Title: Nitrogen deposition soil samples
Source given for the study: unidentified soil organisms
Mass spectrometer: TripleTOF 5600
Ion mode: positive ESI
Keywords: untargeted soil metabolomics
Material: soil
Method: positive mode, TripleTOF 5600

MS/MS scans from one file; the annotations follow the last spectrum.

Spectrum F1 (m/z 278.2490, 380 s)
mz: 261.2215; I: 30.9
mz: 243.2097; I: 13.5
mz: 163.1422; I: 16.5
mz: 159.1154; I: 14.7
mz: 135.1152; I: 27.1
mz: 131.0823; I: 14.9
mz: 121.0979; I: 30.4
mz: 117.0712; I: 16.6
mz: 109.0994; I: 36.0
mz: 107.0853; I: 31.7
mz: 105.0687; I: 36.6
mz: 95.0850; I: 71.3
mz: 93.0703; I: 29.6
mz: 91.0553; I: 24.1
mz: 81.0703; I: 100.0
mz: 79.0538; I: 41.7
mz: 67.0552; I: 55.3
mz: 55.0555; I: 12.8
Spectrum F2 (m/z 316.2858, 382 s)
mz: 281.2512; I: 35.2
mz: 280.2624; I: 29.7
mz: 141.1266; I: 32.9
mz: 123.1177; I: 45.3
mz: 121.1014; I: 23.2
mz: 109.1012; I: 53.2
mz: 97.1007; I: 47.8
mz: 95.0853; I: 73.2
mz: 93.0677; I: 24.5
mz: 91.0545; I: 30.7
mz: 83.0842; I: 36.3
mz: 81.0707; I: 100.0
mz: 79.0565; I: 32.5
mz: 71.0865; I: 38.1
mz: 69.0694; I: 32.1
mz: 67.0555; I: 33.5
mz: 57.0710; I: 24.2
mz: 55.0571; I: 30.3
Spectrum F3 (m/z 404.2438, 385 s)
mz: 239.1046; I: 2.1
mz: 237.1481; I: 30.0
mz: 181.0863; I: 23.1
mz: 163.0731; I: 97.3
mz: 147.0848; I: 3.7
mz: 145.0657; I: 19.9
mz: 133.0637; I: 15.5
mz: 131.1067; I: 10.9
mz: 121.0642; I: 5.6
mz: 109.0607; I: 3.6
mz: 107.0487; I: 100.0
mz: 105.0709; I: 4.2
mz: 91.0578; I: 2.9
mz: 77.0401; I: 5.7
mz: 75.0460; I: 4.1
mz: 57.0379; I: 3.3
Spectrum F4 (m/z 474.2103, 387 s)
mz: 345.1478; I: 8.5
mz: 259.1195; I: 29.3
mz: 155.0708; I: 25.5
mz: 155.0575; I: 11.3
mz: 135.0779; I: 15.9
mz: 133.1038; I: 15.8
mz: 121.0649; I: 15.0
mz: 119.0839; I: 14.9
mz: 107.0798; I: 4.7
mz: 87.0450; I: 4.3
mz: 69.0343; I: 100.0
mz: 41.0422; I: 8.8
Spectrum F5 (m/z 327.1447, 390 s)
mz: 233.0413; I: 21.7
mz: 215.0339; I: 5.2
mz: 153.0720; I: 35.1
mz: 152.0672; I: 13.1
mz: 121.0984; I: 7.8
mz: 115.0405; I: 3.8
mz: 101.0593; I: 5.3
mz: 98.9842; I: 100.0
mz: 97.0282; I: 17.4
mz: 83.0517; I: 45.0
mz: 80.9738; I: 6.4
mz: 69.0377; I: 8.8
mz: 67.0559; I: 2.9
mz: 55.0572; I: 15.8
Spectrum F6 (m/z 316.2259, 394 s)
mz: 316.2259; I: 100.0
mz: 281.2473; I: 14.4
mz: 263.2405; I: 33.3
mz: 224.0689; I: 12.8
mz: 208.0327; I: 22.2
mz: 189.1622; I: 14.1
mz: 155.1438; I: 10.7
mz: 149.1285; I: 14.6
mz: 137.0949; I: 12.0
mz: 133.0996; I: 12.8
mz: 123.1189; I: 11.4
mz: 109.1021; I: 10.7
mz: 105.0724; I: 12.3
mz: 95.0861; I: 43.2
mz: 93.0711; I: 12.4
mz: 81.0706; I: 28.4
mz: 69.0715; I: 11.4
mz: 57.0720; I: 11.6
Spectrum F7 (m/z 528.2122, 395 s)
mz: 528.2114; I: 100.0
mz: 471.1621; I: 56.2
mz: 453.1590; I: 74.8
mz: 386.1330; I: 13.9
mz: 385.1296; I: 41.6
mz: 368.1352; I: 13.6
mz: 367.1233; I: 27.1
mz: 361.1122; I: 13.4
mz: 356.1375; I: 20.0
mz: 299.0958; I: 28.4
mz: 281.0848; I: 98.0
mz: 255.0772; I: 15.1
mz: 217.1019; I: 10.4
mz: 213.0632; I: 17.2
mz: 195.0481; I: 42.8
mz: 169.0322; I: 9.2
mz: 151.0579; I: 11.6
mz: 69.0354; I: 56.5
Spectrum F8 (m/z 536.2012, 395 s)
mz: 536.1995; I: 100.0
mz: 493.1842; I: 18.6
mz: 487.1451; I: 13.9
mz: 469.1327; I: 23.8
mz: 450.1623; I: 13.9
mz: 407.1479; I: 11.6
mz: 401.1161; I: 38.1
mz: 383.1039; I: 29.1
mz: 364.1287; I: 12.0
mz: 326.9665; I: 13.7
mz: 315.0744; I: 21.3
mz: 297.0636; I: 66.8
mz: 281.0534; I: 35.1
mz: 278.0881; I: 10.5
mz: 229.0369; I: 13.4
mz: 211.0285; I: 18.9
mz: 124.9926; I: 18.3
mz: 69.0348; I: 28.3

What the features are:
F1 (278.2490): Composition C18H32NO+; not identified further. Estimated probability 0.98.
Assigned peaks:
- 55.0555 C4H7+
- 67.0552 C5H7+
- 79.0538 C6H7+
- 81.0703 C6H9+
- 91.0553 C7H7+
- 93.0703 C7H9+
- 95.0850 C7H11+
- 105.0687 C8H9+
- 107.0853 C8H11+
- 117.0712 C9H9+
- 243.2097 C18H27+ (H2O + NH3 lost)
- 261.2215 C18H29O+ (NH3 lost)
F2 (316.2858): Composition C18H38NO3+; not identified further. Estimated probability 1.00.
Assigned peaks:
- 57.0710 C4H9+
- 67.0555 C5H7+
- 69.0694 C5H9+
- 71.0865 C5H11+
- 81.0707 C6H9+
- 83.0842 C6H11+
- 91.0545 C7H7+
- 95.0853 C7H11+
- 97.1007 C7H13+
- 109.1012 C8H13+
- 121.1014 C9H13+
- 123.1177 C9H15+
- 141.1266 C9H17O+
- 280.2624 C18H34NO+ (2 H2O lost)
F3 (404.2438): Composition C23H34NO5+; not identified further.
Assigned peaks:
- 77.0401 C6H5+
- 105.0709 C8H9+
- 107.0487 C7H7O+
- 121.0642 C8H9O+
- 131.1067 C7H15O2+
- 133.0637 C9H9O+
- 145.0657 C10H9O+
- 181.0863 C10H13O3+
- 237.1481 C14H21O3+
F4 (474.2103): Unknown.
F5 (327.1447): Not annotated.
F6 (316.2259): Composition C18H31NNaO2+; not identified further. Another ion of the same compound would help confirm this. Estimated probability 0.98.
Assigned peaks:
- 69.0715 C5H9+
- 81.0706 C6H9+
- 93.0711 C7H9+
- 95.0861 C7H11+
- 109.1021 C8H13+
- 155.1438 C10H19O+
- 316.2259 precursor
F7 (528.2122): No annotation.
F8 (536.2012): Not annotated.
